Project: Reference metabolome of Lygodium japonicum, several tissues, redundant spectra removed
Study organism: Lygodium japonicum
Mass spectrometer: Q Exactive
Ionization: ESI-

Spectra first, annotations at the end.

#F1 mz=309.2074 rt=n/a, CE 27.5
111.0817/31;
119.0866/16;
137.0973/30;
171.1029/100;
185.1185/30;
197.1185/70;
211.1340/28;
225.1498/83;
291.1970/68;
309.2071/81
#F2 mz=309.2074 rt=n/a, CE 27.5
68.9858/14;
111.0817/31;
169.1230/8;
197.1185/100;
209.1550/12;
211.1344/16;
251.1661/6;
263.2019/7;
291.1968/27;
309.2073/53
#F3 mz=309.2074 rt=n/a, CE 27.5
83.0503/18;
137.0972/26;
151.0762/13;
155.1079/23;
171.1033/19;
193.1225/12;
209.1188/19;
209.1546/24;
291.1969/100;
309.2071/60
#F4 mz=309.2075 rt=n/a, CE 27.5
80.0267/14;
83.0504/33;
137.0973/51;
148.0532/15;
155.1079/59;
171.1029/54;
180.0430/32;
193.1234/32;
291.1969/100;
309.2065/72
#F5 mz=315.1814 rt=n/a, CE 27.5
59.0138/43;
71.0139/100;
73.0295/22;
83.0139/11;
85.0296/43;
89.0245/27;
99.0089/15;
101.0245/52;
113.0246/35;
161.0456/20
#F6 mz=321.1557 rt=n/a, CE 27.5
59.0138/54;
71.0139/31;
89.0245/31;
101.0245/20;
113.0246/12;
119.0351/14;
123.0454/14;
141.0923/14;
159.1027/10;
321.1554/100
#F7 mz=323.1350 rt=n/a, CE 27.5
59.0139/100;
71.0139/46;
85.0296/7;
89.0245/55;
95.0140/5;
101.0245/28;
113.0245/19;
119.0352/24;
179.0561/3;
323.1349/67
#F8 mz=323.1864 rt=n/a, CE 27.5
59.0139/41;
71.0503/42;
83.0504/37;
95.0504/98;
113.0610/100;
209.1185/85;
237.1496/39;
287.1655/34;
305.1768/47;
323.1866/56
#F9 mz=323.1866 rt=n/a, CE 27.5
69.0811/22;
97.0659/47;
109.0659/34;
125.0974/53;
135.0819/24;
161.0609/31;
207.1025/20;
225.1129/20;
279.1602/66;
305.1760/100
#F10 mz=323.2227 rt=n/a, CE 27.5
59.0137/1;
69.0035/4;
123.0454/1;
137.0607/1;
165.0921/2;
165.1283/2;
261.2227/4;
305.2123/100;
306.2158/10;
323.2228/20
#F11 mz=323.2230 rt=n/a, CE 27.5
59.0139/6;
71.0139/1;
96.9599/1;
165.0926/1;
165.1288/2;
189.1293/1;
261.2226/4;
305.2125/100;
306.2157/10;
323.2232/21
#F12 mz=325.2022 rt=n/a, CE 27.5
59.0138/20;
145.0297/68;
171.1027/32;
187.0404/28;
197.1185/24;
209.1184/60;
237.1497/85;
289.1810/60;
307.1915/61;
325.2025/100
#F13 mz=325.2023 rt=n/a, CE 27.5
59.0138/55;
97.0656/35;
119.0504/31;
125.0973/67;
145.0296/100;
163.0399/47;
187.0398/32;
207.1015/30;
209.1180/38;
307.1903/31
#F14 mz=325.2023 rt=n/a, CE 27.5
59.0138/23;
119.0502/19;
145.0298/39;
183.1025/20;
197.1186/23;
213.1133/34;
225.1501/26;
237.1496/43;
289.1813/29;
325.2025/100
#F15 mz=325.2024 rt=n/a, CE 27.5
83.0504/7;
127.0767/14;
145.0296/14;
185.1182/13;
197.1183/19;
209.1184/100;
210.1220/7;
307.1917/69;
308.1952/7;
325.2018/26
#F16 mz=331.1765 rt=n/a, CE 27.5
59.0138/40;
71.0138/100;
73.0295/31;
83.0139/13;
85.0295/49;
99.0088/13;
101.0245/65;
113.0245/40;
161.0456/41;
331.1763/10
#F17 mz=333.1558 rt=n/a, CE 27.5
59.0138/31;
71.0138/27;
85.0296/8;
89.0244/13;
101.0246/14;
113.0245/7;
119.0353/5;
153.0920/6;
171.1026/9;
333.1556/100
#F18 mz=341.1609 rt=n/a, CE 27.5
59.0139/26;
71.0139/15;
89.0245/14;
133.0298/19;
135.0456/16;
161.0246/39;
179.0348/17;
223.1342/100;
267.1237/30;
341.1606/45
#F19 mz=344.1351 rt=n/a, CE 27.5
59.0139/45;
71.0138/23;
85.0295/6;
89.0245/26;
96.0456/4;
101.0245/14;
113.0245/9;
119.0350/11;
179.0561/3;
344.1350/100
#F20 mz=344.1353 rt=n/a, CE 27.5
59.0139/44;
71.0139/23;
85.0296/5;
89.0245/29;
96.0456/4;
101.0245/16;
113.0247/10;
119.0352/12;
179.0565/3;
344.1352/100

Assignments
F1 (309.2074): Ion formula C18H29O4-; adduct and structure open. Confidence 1.00.
Peaks: 309.2071: precursor; 291.1970: C18H27O3-; 225.1498: C13H21O3-; 211.1340: C12H19O3-; 197.1185: C11H17O3-; 185.1185: C10H17O3-; 171.1029: C9H15O3-; 137.0973: C9H13O-; 119.0866: C9H11-; 111.0817: C7H11O-
F2 (309.2074): Ion formula C18H29O4-; adduct and structure open. Confidence 1.00.
Peaks: 309.2073: precursor; 291.1968: C18H27O3-; 263.2019: C17H27O2-; 251.1661: C15H23O3-; 211.1344: C12H19O3-; 209.1550: C13H21O2-; 197.1185: C11H17O3-; 169.1230: C10H17O2-; 111.0817: C7H11O-
F3 (309.2074): Ion formula C18H29O4-; adduct and structure open. Confidence 1.00.
Peaks: 309.2071: precursor; 291.1969: C18H27O3-; 209.1546: C13H21O2-; 209.1188: C12H17O3-; 171.1033: C9H15O3-; 155.1079: C9H15O2-; 151.0762: C9H11O2-; 137.0972: C9H13O-; 83.0503: C5H7O-
F4 (309.2075): Ion formula C18H29O4-; adduct and structure open.
Peaks: 309.2065: precursor; 291.1969: C18H27O3-; 193.1234: C12H17O2-; 171.1029: C9H15O3-; 155.1079: C9H15O2-; 148.0532: C9H8O2-•; 137.0973: C9H13O-; 83.0504: C5H7O-; 80.0267: C5H4O-•
F5 (315.1814): C16H27O6-; most likely C16H28O6 as [M-H]-. No structure assigned.
Peaks: 161.0456: C6H9O5-; 113.0246: C5H5O3-; 101.0245: C4H5O3-; 99.0089: C4H3O3-; 89.0245: C3H5O3-; 85.0296: C4H5O2-; 83.0139: C4H3O2-; 73.0295: C3H5O2-; 71.0139: C3H3O2-; 59.0138: C2H3O2-
Structure candidates for C16H28O6 [M-H]-, most likely first: CC1=CCC(C(C)(C)OC2OC(CO)C(O)C(O)C2O)CC1 (5%); CC1(C)C2CCC1(C)C(OC1OC(CO)C(O)C(O)C1O)C2 (4%); Perilloside C, C=C(C)C1CCC(COC2OC(CO)C(O)C(O)C2O)CC1 (4%); Geranyl beta-D-glucopyranoside, CC(C)=CCCC(C)=CCOC1OC(CO)C(O)C(O)C1O (4%); something else (83%)
F6 (321.1557): C14H25O8-; most likely C14H26O8 as [M-H]-. No structure assigned. Confidence 0.98.
Peaks: 321.1554: precursor; 159.1027: C8H15O3-; 141.0923: C8H13O2-; 123.0454: C7H7O2-; 119.0351: C4H7O4-; 113.0246: C5H5O3-; 101.0245: C4H5O3-; 89.0245: C3H5O3-; 71.0139: C3H3O2-; 59.0138: C2H3O2-
F7 (323.1350): Ion formula C13H23O9-; adduct and structure open. Confidence 1.00.
Peaks: 323.1349: precursor; 119.0352: C4H7O4-; 113.0245: C5H5O3-; 101.0245: C4H5O3-; 95.0140: C5H3O2-; 89.0245: C3H5O3-; 85.0296: C4H5O2-; 71.0139: C3H3O2-; 59.0139: C2H3O2-
F8 (323.1864): Ion formula C18H27O5-; adduct and structure open.
Peaks: 323.1866: precursor; 305.1768: C18H25O4-; 287.1655: C18H23O3-; 237.1496: C14H21O3-; 209.1185: C12H17O3-; 113.0610: C6H9O2-; 95.0504: C6H7O-; 83.0504: C5H7O-; 71.0503: C4H7O-; 59.0139: C2H3O2-
F9 (323.1866): Ion formula C18H27O5-; adduct and structure open. Confidence 1.00.
Peaks: 305.1760: C18H25O4-; 279.1602: C16H23O4-; 225.1129: C12H17O4-; 207.1025: C12H15O3-; 161.0609: C10H9O2-; 135.0819: C9H11O-; 125.0974: C8H13O-; 109.0659: C7H9O-; 97.0659: C6H9O-
F10 (323.2227): C19H31O4-; most likely C19H32O4 as [M-H]-. No structure assigned.
Peaks: 323.2228: precursor; 305.2123: C19H29O3-
F11 (323.2230): C19H31O4-; most likely C19H32O4 as [M-H]-. No structure assigned. Confidence 0.98.
Peaks: 323.2232: precursor; 305.2125: C19H29O3-; 59.0139: C2H3O2-
F12 (325.2022): C18H29O5-; most likely C18H30O5 as [M-H]-. No structure assigned. Confidence 0.96.
Peaks: 325.2025: precursor; 307.1915: C18H27O4-; 289.1810: C18H25O3-; 237.1497: C14H21O3-; 209.1184: C12H17O3-; 197.1185: C11H17O3-; 171.1027: C9H15O3-; 145.0297: C9H5O2-; 59.0138: C2H3O2-
F13 (325.2023): Ion formula C18H29O5-; adduct and structure open.
Peaks: 209.1180: C12H17O3-; 163.0399: C9H7O3-; 145.0296: C9H5O2-; 125.0973: C8H13O-; 119.0504: C8H7O-; 97.0656: C6H9O-; 59.0138: C2H3O2-
Structure candidates for C18H30O5 [M-H]-, most likely first: CC1C(O)C=C2CCCCC2C1CCC(O)CC(O)CC(=O)O (14%); something else (86%)
F14 (325.2023): C18H29O5-; most likely C18H30O5 as [M-H]-. No structure assigned.
Peaks: 325.2025: precursor; 289.1813: C18H25O3-; 237.1496: C14H21O3-; 225.1501: C13H21O3-; 213.1133: C11H17O4-; 197.1186: C11H17O3-; 183.1025: C10H15O3-; 145.0298: C9H5O2-; 119.0502: C8H7O-; 59.0138: C2H3O2-
F15 (325.2024): C18H29O5-; most likely C18H30O5 as [M-H]-. No structure assigned.
Peaks: 325.2018: precursor; 307.1917: C18H27O4-; 209.1184: C12H17O3-; 197.1183: C11H17O3-; 185.1182: C10H17O3-; 145.0296: C9H5O2-; 127.0767: C7H11O2-; 83.0504: C5H7O-
F16 (331.1765): C16H27O7-; most likely C16H28O7 as [M-H]-. No structure assigned. Confidence 0.97.
Peaks: 331.1763: precursor; 161.0456: C6H9O5-; 113.0245: C5H5O3-; 101.0245: C4H5O3-; 99.0088: C4H3O3-; 85.0295: C4H5O2-; 83.0139: C4H3O2-; 73.0295: C3H5O2-; 71.0138: C3H3O2-; 59.0138: C2H3O2-
F17 (333.1558): C15H25O8-; most likely C15H26O8 as [M-H]-. No structure assigned. Confidence 0.99.
Peaks: 333.1556: precursor; 171.1026: C9H15O3-; 153.0920: C9H13O2-; 119.0353: C4H7O4-; 113.0245: C5H5O3-; 101.0246: C4H5O3-; 89.0244: C3H5O3-; 85.0296: C4H5O2-; 71.0138: C3H3O2-; 59.0138: C2H3O2-
F18 (341.1609): Ion formula C17H25O7-; adduct and structure open.
Peaks: 341.1606: precursor; 267.1237: C14H19O5-; 223.1342: C13H19O3-; 179.0348: C9H7O4-; 161.0246: C9H5O3-; 135.0456: C8H7O2-; 133.0298: C8H5O2-; 89.0245: C3H5O3-; 71.0139: C3H3O2-; 59.0139: C2H3O2-
F19 (344.1351): C15H22NO8-; most likely C15H23NO8 as [M-H]-. No structure assigned. Confidence 0.98.
Peaks: 344.1350: precursor; 179.0561: C6H11O6-; 119.0350: C4H7O4-; 113.0245: C5H5O3-; 101.0245: C4H5O3-; 96.0456: C5H6NO-; 89.0245: C3H5O3-; 85.0295: C4H5O2-; 71.0138: C3H3O2-; 59.0139: C2H3O2-
F20 (344.1353): C15H22NO8-; most likely C15H23NO8 as [M-H]-. No structure assigned. Confidence 0.98.
Peaks: 344.1352: precursor; 179.0565: C6H11O6-; 119.0352: C4H7O4-; 113.0247: C5H5O3-; 101.0245: C4H5O3-; 96.0456: C5H6NO-; 89.0245: C3H5O3-; 85.0296: C4H5O2-; 71.0139: C3H3O2-; 59.0139: C2H3O2-
